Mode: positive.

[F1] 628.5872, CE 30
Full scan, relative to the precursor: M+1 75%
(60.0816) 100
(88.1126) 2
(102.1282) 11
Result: Tentative composition C38H78NO5+. (p = 0.76). Elutes at 1363 s.
Annotated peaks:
102.1282: C6H16N+
60.0816: C3H10N+

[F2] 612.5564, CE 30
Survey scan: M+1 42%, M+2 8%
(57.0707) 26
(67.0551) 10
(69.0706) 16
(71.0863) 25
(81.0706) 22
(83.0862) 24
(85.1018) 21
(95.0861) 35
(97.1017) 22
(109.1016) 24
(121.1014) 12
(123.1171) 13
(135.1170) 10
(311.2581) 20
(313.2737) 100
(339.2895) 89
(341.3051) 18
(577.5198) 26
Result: Level 3: DG 16:0_18:1 | C37H70O5 | [M+NH4]+. Elutes at 1366 s.
Annotated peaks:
577.5198: C37H69O4+ loss of H2O + NH3
341.3051: C21H41O3+
339.2895: C21H39O3+
313.2737: C19H37O3+
311.2581: C19H35O3+
135.1170: C10H15+
123.1171: C9H15+
121.1014: C9H13+
109.1016: C8H13+
97.1017: C7H13+
95.0861: C7H11+
85.1018: C6H13+
83.0862: C6H11+
81.0706: C6H9+
71.0863: C5H11+
69.0706: C5H9+
67.0551: C5H7+
57.0707: C4H9+

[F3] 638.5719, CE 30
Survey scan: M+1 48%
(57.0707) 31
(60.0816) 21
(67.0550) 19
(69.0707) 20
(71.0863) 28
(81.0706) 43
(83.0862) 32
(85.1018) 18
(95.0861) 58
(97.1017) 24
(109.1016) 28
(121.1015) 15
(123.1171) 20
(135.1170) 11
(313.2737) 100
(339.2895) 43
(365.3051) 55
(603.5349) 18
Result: Ion formula C39H76NO5+; adduct and structure open. Class: Glycerolipids. (p = 1.00). Elutes at 1366 s.
Annotated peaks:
603.5349: C39H71O4+ loss of H2O + NH3
365.3051: C23H41O3+
339.2895: C21H39O3+
313.2737: C19H37O3+
135.1170: C10H15+
123.1171: C9H15+
121.1015: C9H13+
109.1016: C8H13+
97.1017: C7H13+
95.0861: C7H11+
85.1018: C6H13+
83.0862: C6H11+
81.0706: C6H9+
71.0863: C5H11+
69.0707: C5H9+
67.0550: C5H7+
57.0707: C4H9+

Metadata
Organism: Homo sapiens
MS platform: Thermo Q Exactive Orbitrap
This injection: extract: methanol/MTBE/water lipid extraction (upper MTBE phase); material: pancreatic cancer cells; strain: MiaPaCa-2; chromatography: Reversed phase; Cadenza CD-C18 HPLC column (3.0 μm) 2.0 mm i.d. x 150 mm length (Imtakt, CD025)
Project: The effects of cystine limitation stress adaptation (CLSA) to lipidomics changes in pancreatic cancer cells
